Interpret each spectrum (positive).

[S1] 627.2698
**STRONG (above 30% of base peak)** 268.0971 [C16H14NO3+], 286.1078 [C16H16NO4+]
**MEDIUM (5-30%)** 314.1392 [C18H20NO4+], 184.1128 [C13H14N+], 371.1650 [C25H23O3+]
**WEAK (below 5%)** 212.1076 [C14H14NO+], 286.0753, 286.1407
Interpretation: Ion formula C36H39N2O8+; adduct and structure open. Likely class: Coumarins and derivatives. Retention time: 9.7 min.
Structure candidates for C18H19NO4 [2M+H]+, most likely first: Coumarin 314, CCOC(=O)c1cc2cc3c4c(c2oc1=O)CCCN4CCC3: 0.30; other: 0.70

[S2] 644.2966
**STRONG (above 30% of base peak)** 268.0969 [C16H14NO3+], 286.1074 [C16H16NO4+], 314.1387 [C18H20NO4+]
Interpretation: Ion formula C36H42N3O8+; adduct and structure open. This ion alone may not settle the call. Retention time: 9.6 min.

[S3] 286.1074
**STRONG (above 30% of base peak)** 268.0972 [C16H14NO3+ (H2O lost)], 286.1077 [precursor]
**WEAK (below 5%)** 251.1282
Interpretation: Ion formula C16H16NO4+; adduct and structure open. Retention time: 9.7 min.

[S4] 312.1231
**STRONG (above 30% of base peak)** 284.0922 [C16H14NO4+ (C2H4 lost)], 312.1231 [precursor], 266.0815 [C16H12NO3+ (C2H6O lost)]
**MEDIUM (5-30%)** 240.1026 [C15H14NO2+ (C3H4O2 lost)]
**WEAK (below 5%)** 210.0916, 182.0967, 212.0714
Interpretation: Ion formula C18H18NO4+; adduct and structure open. Retention time: 9.6 min.

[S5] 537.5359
**STRONG (above 30% of base peak)** 282.2796 [C18H36NO+]
**MEDIUM (5-30%)** 281.2956 [C18H37N2+], 299.3062 [C18H39N2O+], 537.5348 [precursor]
Interpretation: Ion formula C34H69N2O2+; adduct and structure open. Likely class: Fatty Acyls. Retention time: 11.0 min.

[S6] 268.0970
**STRONG (above 30% of base peak)** 268.0972 [precursor]
**MEDIUM (5-30%)** 212.1072 [C14H14NO+ (C2O2 lost)], 184.1122 [C13H14N+ (C3O3 lost)]
**WEAK (below 5%)** 240.1017 [C15H14NO2+ (CO lost)]
Interpretation: Ion formula C16H14NO3+; adduct and structure open. Likely class: Coumarins and derivatives. Retention time: 9.8 min.
Structure candidates, most likely first: Coumarin 343, O=C(O)c1cc2cc3c4c(c2oc1=O)CCCN4CCC3 as [M+H-H2O]+: 0.30; Cc1cc(=O)oc2c1c(=O)n1c3c(cccc23)CCC1 as [M+H]+: 0.04; other: 0.66

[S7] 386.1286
**STRONG (above 30% of base peak)** 386.1288 [precursor], 229.1089 [C12H13N4O+ (C6H7NO2S lost)]
**MEDIUM (5-30%)** 231.1246 [C12H15N4O+ (C6H5NO2S lost)], 230.1167 [C12H14N4O+•], 156.0117 [C6H6NO2S+], 320.1507
**WEAK (below 5%)** 293.0704 [C12H13N4O3S+ (C6H7N lost)], 108.0447 [C6H6NO+], 311.0808, 106.0650 [C7H8N+], 215.0934 [C11H11N4O+ (C7H9NO2S lost)], 202.0979 [C11H12N3O+ (C7H8N2O2S lost)], 245.1036, 305.1279, 157.0489, 231.1488, 125.0581, 92.0498 [C6H6N+]
Interpretation: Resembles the [M+H]+ spectrum of Sulfapyrazole (Cc1cc(NS(=O)(=O)c2ccc(N)cc2)n(-c2ccccc2)n1, m/z 329.1067); the precursor differs by +C2H3NO. That gives C18H19N5O3S ([M+H]+). Treat the relationship as a lead only. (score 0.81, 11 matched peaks). Retention time: 9.3 min.

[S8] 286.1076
**STRONG (above 30% of base peak)** 268.0971 [C16H14NO3+ (H2O lost)], 286.1076 [precursor]
**MEDIUM (5-30%)** 269.1388
**WEAK (below 5%)** 205.1229, 251.1281, 191.1064, 251.2021, 269.1046, 127.1585, 163.0761, 209.0802
Interpretation: Ion C16H16NO4+, likely [M+H]+ of C16H15NO4; structure open. Retention time: 8.9 min.
Structure candidates for C16H15NO4 [M+H]+, most likely first: Coumarin 343, O=C(O)c1cc2cc3c4c(c2oc1=O)CCCN4CCC3: 0.37; other: 0.63

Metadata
Mass spectrometer: Q Exactive
Study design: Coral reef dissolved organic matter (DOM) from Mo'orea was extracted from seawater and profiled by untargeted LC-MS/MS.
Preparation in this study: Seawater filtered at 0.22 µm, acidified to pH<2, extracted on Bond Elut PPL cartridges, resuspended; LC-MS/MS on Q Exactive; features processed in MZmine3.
Method: Q Exactive LC-MS/MS, PPL extract
Run type: pooled QC
Dataset: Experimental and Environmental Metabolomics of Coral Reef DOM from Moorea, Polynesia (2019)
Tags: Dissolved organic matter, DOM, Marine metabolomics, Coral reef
